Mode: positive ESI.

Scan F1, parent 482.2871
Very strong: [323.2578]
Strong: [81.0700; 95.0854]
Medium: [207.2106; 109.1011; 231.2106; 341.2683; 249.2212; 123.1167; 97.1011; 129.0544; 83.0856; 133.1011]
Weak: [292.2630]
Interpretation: The ion is C22H45NO8P+. Class: Glycerophospholipids. Retention time: 4.1 min.
Peaks: 81.0700 C6H9+; 83.0856 C6H11+; 95.0854 C7H11+; 97.1011 C7H13+; 109.1011 C8H13+; 123.1167 C9H15+; 129.0544 C6H9O3+; 133.1011 C10H13+; 207.2106 C15H27+; 231.2106 C17H27+; 249.2212 C17H29O+; 323.2578 C20H35O3+; 341.2683 C20H37O4+

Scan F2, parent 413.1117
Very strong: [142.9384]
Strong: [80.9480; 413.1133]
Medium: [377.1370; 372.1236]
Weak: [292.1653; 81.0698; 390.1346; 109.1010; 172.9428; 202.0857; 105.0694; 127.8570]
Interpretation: Not annotated. Retention time: 4.0 min.

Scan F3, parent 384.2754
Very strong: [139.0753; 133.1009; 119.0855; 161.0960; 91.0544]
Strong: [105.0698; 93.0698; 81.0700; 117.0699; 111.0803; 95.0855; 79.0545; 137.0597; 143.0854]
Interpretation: C21H38NO5+; most likely C21H34O5 as [M+NH4]+. No structure assigned. Retention time: 4.1 min.
Peaks: 79.0545 C6H7+; 81.0700 C6H9+; 91.0544 C7H7+; 93.0698 C7H9+; 95.0855 C7H11+; 105.0698 C8H9+; 111.0803 C7H11O+; 117.0699 C9H9+; 119.0855 C9H11+; 133.1009 C10H13+; 137.0597 C8H9O2+; 139.0753 C8H11O2+; 143.0854 C11H11+; 161.0960 C11H13O+

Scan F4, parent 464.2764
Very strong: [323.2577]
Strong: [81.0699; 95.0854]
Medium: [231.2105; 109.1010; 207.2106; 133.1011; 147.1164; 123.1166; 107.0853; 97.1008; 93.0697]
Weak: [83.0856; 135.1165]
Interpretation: lysophosphatidylethanolamine; LPE 17:2; C22H42NO7P; [M+H]+. Retention time: 4.6 min.
Peaks: 81.0699 C6H9+; 83.0856 C6H11+; 93.0697 C7H9+; 95.0854 C7H11+; 97.1008 C7H13+; 107.0853 C8H11+; 109.1010 C8H13+; 123.1166 C9H15+; 133.1011 C10H13+; 135.1165 C10H15+; 147.1164 C11H15+; 207.2106 C15H27+; 231.2105 C17H27+; 323.2577 C20H35O3+

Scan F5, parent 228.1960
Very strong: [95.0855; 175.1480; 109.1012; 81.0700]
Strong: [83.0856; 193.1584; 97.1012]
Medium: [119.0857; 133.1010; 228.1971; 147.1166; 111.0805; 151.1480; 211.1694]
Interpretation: The ion is C13H26NO2+. Class: Fatty Acyls. Retention time: 4.3 min.
Peaks: 81.0700 C6H9+; 83.0856 C6H11+; 95.0855 C7H11+; 97.1012 C7H13+; 109.1012 C8H13+; 111.0805 C7H11O+; 119.0857 C9H11+; 133.1010 C10H13+; 147.1166 C11H15+; 151.1480 C11H19+; 175.1480 C13H19+; 193.1584 C13H21O+; 211.1694 C13H23O2+; 228.1971 precursor

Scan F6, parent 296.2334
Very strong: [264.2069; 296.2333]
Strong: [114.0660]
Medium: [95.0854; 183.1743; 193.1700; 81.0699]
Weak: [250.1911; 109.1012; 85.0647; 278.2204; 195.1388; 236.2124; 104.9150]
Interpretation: C16H30N3O2+ fits the precursor and fragments; [M+H]+ of C16H29N3O2. Structure not assigned. Retention time: 4.0 min.
Peaks: 81.0699 C6H9+; 95.0854 C7H11+; 114.0660 C4H8N3O+; 183.1743 C12H23O+; 193.1700 C12H21N2+; 250.1911 C14H24N3O+; 264.2069 C15H26N3O+; 296.2333 precursor

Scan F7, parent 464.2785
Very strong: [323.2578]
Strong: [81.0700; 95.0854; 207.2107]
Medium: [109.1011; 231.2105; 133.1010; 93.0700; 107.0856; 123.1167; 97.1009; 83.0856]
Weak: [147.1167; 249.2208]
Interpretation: LPE 17:2, C22H42NO7P, [M+H]+; lysophosphatidylethanolamine by its class-specific fragments. The chain is known only by its carbons and double bonds. Retention time: 4.0 min.
Peaks: 81.0700 C6H9+; 83.0856 C6H11+; 93.0700 C7H9+; 95.0854 C7H11+; 97.1009 C7H13+; 107.0856 C8H11+; 109.1011 C8H13+; 123.1167 C9H15+; 133.1010 C10H13+; 147.1167 C11H15+; 207.2107 C15H27+; 231.2105 C17H27+; 249.2208 C17H29O+; 323.2578 C20H35O3+

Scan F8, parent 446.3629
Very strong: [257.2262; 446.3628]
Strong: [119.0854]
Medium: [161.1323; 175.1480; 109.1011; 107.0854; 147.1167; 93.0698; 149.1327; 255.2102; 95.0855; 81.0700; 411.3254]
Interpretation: The ion is C28H48NO3+. Class: Steroids and steroid derivatives. Retention time: 4.0 min.
Peaks: 81.0700 C6H9+; 93.0698 C7H9+; 95.0855 C7H11+; 107.0854 C8H11+; 109.1011 C8H13+; 119.0854 C9H11+; 147.1167 C11H15+; 149.1327 C11H17+; 161.1323 C12H17+; 175.1480 C13H19+; 255.2102 C19H27+; 257.2262 C19H29+; 411.3254 C28H43O2+; 446.3628 precursor

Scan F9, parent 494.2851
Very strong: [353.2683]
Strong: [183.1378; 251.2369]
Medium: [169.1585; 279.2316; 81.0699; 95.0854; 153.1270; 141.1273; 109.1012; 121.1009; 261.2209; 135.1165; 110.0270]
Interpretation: The ion is C23H45NO8P+. Class: Glycerophospholipids. Retention time: 4.2 min.
Peaks: 81.0699 C6H9+; 95.0854 C7H11+; 109.1012 C8H13+; 121.1009 C9H13+; 135.1165 C10H15+; 141.1273 C9H17O+; 153.1270 C10H17O+; 169.1585 C11H21O+; 183.1378 C11H19O2+; 251.2369 C17H31O+; 261.2209 C18H29O+; 279.2316 C18H31O2+; 353.2683 C21H37O4+

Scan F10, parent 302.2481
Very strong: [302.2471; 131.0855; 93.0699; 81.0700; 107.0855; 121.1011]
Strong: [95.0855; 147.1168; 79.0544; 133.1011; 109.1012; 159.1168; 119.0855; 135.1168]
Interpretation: The ion is C20H32NO+. Retention time: 4.3 min.
Peaks: 79.0544 C6H7+; 81.0700 C6H9+; 93.0699 C7H9+; 95.0855 C7H11+; 107.0855 C8H11+; 109.1012 C8H13+; 119.0855 C9H11+; 121.1011 C9H13+; 131.0855 C10H11+; 133.1011 C10H13+; 135.1168 C10H15+; 147.1168 C11H15+; 159.1168 C12H15+; 302.2471 precursor

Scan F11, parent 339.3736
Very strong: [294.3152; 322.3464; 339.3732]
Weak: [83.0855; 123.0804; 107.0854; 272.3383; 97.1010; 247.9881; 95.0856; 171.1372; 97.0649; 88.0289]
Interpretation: C22H47N2+; most likely C22H46N2 as [M+H]+. No structure assigned. Class: Organonitrogen compounds. Retention time: 4.0 min.
Peaks: 294.3152 C20H40N+; 322.3464 C22H44N+; 339.3732 precursor
Structure candidates for C22H46N2 [M+H]+, most likely first: CCCCCCCCC=CCCCCCCCCCNCCCN (in silico) (13%); something else (87%)

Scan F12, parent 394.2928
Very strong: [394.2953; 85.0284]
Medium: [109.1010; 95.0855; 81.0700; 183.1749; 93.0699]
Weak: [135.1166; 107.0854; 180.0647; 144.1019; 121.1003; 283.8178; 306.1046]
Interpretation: The ion is C23H40NO4+. Class: Fatty Acyls. Retention time: 4.4 min.
Peaks: 81.0700 C6H9+; 85.0284 C4H5O2+; 93.0699 C7H9+; 95.0855 C7H11+; 107.0854 C8H11+; 109.1010 C8H13+; 121.1003 C9H13+; 135.1166 C10H15+; 144.1019 C7H14NO2+; 180.0647 C9H10NO3+; 183.1749 C12H23O+; 394.2953 precursor

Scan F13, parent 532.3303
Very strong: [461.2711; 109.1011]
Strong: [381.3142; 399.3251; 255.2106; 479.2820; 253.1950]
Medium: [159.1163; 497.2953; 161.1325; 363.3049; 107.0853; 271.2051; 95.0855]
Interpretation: C27H50NO7S+; most likely C27H46O7S as [M+NH4]+. No structure assigned. Class: Steroids and steroid derivatives. Retention time: 4.1 min.
Peaks: 95.0855 C7H11+; 107.0853 C8H11+; 109.1011 C8H13+; 159.1163 C12H15+; 161.1325 C12H17+; 253.1950 C19H25+; 255.2106 C19H27+; 271.2051 C19H27O+; 461.2711 C27H41O4S+; 479.2820 C27H43O5S+

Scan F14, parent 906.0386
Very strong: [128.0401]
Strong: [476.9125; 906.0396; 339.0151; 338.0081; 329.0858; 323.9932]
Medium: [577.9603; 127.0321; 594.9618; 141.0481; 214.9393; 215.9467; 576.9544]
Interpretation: Not annotated. Retention time: 4.0 min.

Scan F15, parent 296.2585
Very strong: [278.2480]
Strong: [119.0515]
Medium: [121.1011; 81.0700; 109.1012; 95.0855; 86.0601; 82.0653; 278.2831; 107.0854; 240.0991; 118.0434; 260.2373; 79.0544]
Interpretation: The ion is C18H34NO2+. Retention time: 4.3 min.
Peaks: 79.0544 C6H7+; 81.0700 C6H9+; 82.0653 C5H8N+; 86.0601 C4H8NO+; 95.0855 C7H11+; 107.0854 C8H11+; 109.1012 C8H13+; 121.1011 C9H13+; 260.2373 C18H30N+; 278.2480 C18H32NO+

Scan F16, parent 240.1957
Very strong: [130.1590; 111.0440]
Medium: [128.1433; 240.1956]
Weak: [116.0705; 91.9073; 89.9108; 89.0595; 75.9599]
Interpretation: C14H26NO2+; most likely C14H25NO2 as [M+H]+. No structure assigned. Retention time: 4.0 min.
Peaks: 111.0440 C6H7O2+; 128.1433 C8H18N+; 130.1590 C8H20N+; 240.1956 precursor
Structure candidates for C14H25NO2 [M+H]+, most likely first: [5-[(octylamino)methyl]furan-2-yl]methanol, CCCCCCCCNCc1ccc(CO)o1 (45%); [5-[(dibutylamino)methyl]furan-2-yl]methanol, CCCCN(CCCC)Cc1ccc(CO)o1 (24%); [5-[[bis(2-methylpropyl)amino]methyl]furan-2-yl]methanol, CC(C)CN(Cc1ccc(CO)o1)CC(C)C (4%); something else (27%)

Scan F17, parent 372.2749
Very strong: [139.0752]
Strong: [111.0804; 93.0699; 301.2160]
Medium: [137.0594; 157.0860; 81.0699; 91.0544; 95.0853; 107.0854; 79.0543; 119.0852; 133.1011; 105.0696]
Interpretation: C20H38NO5+; most likely C20H34O5 as [M+NH4]+. No structure assigned. Class: Fatty Acyls. Retention time: 3.9 min.
Peaks: 79.0543 C6H7+; 81.0699 C6H9+; 91.0544 C7H7+; 93.0699 C7H9+; 95.0853 C7H11+; 105.0696 C8H9+; 107.0854 C8H11+; 111.0804 C7H11O+; 119.0852 C9H11+; 133.1011 C10H13+; 137.0594 C8H9O2+; 139.0752 C8H11O2+; 157.0860 C8H13O3+; 301.2160 C20H29O2+

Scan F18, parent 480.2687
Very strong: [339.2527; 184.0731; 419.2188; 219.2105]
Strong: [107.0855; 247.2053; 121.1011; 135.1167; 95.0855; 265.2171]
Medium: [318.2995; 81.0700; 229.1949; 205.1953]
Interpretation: The ion is C22H43NO8P+. Class: Glycerophospholipids. Retention time: 4.3 min.
Peaks: 81.0700 C6H9+; 95.0855 C7H11+; 107.0855 C8H11+; 121.1011 C9H13+; 135.1167 C10H15+; 184.0731 C5H15NO4P+; 205.1953 C15H25+; 219.2105 C16H27+; 229.1949 C17H25+; 247.2053 C17H27O+; 265.2171 C17H29O2+; 318.2995 C18H40NO3+; 339.2527 C20H35O4+; 419.2188 C20H36O7P+

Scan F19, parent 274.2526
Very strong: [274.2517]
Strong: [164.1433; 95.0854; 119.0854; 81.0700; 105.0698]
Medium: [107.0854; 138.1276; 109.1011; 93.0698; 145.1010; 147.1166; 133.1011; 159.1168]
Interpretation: C19H32N+; most likely C19H31N as [M+H]+. No structure assigned. Retention time: 4.3 min.
Peaks: 81.0700 C6H9+; 93.0698 C7H9+; 95.0854 C7H11+; 105.0698 C8H9+; 107.0854 C8H11+; 109.1011 C8H13+; 119.0854 C9H11+; 133.1011 C10H13+; 138.1276 C9H16N+; 145.1010 C11H13+; 147.1166 C11H15+; 159.1168 C12H15+; 164.1433 C11H18N+; 274.2517 precursor

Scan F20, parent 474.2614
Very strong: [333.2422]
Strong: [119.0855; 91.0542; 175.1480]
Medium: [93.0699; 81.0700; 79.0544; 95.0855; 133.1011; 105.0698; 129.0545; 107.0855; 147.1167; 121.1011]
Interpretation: [M+H]+ of LPE 18:4, C23H40NO7P (rule-based lipid annotation). The chain is known only by its carbons and double bonds. Retention time: 4.3 min.
Peaks: 79.0544 C6H7+; 81.0700 C6H9+; 91.0542 C7H7+; 93.0699 C7H9+; 95.0855 C7H11+; 105.0698 C8H9+; 107.0855 C8H11+; 119.0855 C9H11+; 121.1011 C9H13+; 129.0545 C6H9O3+; 133.1011 C10H13+; 147.1167 C11H15+; 175.1480 C13H19+; 333.2422 C21H33O3+

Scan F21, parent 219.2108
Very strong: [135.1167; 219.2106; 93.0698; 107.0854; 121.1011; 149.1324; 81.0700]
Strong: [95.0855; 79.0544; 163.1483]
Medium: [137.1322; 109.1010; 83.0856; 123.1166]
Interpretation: The ion is C16H27+. Retention time: 4.4 min.
Peaks: 79.0544 C6H7+; 81.0700 C6H9+; 83.0856 C6H11+; 93.0698 C7H9+; 95.0855 C7H11+; 107.0854 C8H11+; 109.1010 C8H13+; 121.1011 C9H13+; 123.1166 C9H15+; 135.1167 C10H15+; 137.1322 C10H17+; 149.1324 C11H17+; 163.1483 C12H19+; 219.2106 precursor

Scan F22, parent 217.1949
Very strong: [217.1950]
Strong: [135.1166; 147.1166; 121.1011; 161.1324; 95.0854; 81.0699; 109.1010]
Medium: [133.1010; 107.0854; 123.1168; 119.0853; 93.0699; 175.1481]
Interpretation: The ion is C16H25+. Retention time: 4.2 min.
Peaks: 81.0699 C6H9+; 93.0699 C7H9+; 95.0854 C7H11+; 107.0854 C8H11+; 109.1010 C8H13+; 119.0853 C9H11+; 121.1011 C9H13+; 123.1168 C9H15+; 133.1010 C10H13+; 135.1166 C10H15+; 147.1166 C11H15+; 161.1324 C12H17+; 175.1481 C13H19+; 217.1950 precursor

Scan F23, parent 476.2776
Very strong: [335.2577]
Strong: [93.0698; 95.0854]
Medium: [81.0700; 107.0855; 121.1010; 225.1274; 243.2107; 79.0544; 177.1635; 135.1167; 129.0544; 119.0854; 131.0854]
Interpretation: LPE 18:3, C23H42NO7P, [M+H]+; lysophosphatidylethanolamine by its class-specific fragments. Double-bond position and branching are not determined. Retention time: 4.5 min.
Peaks: 79.0544 C6H7+; 81.0700 C6H9+; 93.0698 C7H9+; 95.0854 C7H11+; 107.0855 C8H11+; 119.0854 C9H11+; 121.1010 C9H13+; 129.0544 C6H9O3+; 131.0854 C10H11+; 135.1167 C10H15+; 177.1635 C13H21+; 225.1274 C16H17O+; 243.2107 C18H27+; 335.2577 C21H35O3+

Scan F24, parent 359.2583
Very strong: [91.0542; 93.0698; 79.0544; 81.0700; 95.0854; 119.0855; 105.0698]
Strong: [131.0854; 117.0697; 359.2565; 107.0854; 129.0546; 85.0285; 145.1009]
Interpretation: The ion is C23H35O3+. Retention time: 4.4 min.
Peaks: 79.0544 C6H7+; 81.0700 C6H9+; 85.0285 C4H5O2+; 91.0542 C7H7+; 93.0698 C7H9+; 95.0854 C7H11+; 105.0698 C8H9+; 107.0854 C8H11+; 117.0697 C9H9+; 119.0855 C9H11+; 129.0546 C6H9O3+; 131.0854 C10H11+; 145.1009 C11H13+; 359.2565 precursor

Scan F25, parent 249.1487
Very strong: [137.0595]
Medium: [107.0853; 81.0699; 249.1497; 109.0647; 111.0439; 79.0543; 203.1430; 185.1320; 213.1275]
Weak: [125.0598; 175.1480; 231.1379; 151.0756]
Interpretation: C15H21O3+; most likely C15H20O3 as [M+H]+. No structure assigned. Retention time: 4.2 min.
Peaks: 79.0543 C6H7+; 81.0699 C6H9+; 107.0853 C8H11+; 109.0647 C7H9O+; 111.0439 C6H7O2+; 125.0598 C7H9O2+; 137.0595 C8H9O2+; 175.1480 C13H19+; 185.1320 C14H17+; 203.1430 C14H19O+; 213.1275 C15H17O+; 249.1497 precursor

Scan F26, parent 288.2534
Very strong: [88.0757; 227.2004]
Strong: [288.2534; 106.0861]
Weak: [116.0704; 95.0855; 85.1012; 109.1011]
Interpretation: Putatively Lauryl diethanolamide (C16H33NO3, [M+H]+): CCCCCCCCCCCC(=O)N(CCO)CCO Chain isomers are possible. Belongs to Fatty Acyls. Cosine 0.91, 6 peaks. Retention time: 4.2 min.
Peaks: 85.1012 C6H13+; 88.0757 C4H10NO+; 95.0855 C7H11+; 106.0861 C4H12NO2+; 109.1011 C8H13+; 227.2004 C14H27O2+; 288.2534 precursor

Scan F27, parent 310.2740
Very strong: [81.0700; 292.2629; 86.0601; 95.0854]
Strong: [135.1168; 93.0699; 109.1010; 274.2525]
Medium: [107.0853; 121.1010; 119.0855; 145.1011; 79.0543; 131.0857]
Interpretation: The ion is C19H36NO2+. Retention time: 4.4 min.
Peaks: 79.0543 C6H7+; 81.0700 C6H9+; 86.0601 C4H8NO+; 93.0699 C7H9+; 95.0854 C7H11+; 107.0853 C8H11+; 109.1010 C8H13+; 119.0855 C9H11+; 121.1010 C9H13+; 131.0857 C10H11+; 135.1168 C10H15+; 145.1011 C11H13+; 274.2525 C19H32N+; 292.2629 C19H34NO+

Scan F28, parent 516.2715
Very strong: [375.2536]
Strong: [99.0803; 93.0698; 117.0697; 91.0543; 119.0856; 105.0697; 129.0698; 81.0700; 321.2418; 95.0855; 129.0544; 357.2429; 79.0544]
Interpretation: The ion is C25H43NO8P+. Class: Glycerophospholipids. Retention time: 4.0 min.
Peaks: 79.0544 C6H7+; 81.0700 C6H9+; 91.0543 C7H7+; 93.0698 C7H9+; 95.0855 C7H11+; 99.0803 C6H11O+; 105.0697 C8H9+; 117.0697 C9H9+; 119.0856 C9H11+; 129.0544 C6H9O3+; 129.0698 C10H9+; 321.2418 C20H33O3+; 357.2429 C23H33O3+; 375.2536 C23H35O4+

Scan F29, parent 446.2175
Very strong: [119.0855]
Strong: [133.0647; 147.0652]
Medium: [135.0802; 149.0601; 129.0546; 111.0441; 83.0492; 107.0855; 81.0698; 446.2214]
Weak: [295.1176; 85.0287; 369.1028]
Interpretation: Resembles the [M+NH4]+ spectrum of Eplerenone (COC(=O)C1C=C2CC(=O)CCC2(C)C23OC2CC2(C)C(CCC24CCC(=O)O4)C13, m/z 432.2381); the precursor differs by +O -H2. Formula C24H28O7, [M+NH4]+. The formula is firmer than the structure. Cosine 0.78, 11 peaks. Retention time: 4.1 min.
Peaks: 83.0492 C5H7O+; 85.0287 C4H5O2+; 107.0855 C8H11+; 111.0441 C6H7O2+; 119.0855 C9H11+; 129.0546 C6H9O3+; 133.0647 C9H9O+; 135.0802 C9H11O+; 147.0652 C6H11O4+; 149.0601 C9H9O2+; 295.1176 C15H19O6+; 446.2214 precursor

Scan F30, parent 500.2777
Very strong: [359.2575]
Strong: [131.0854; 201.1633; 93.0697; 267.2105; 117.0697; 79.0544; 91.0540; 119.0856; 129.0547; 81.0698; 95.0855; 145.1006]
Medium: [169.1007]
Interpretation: The ion is C25H43NO7P+. Class: Glycerophospholipids. Retention time: 4.0 min.
Peaks: 79.0544 C6H7+; 81.0698 C6H9+; 91.0540 C7H7+; 93.0697 C7H9+; 95.0855 C7H11+; 117.0697 C9H9+; 119.0856 C9H11+; 129.0547 C6H9O3+; 131.0854 C10H11+; 145.1006 C11H13+; 169.1007 C13H13+; 201.1633 C15H21+; 267.2105 C20H27+; 359.2575 C23H35O3+

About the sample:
Source: Tunicata
MS platform: 6545 Q-TOF LC/MS
Study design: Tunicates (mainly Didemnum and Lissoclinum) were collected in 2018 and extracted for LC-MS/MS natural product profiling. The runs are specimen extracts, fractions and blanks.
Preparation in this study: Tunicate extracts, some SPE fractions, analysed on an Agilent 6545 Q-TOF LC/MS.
Method: Agilent 6545 Q-TOF LC/MS
Material: tunicate
Title: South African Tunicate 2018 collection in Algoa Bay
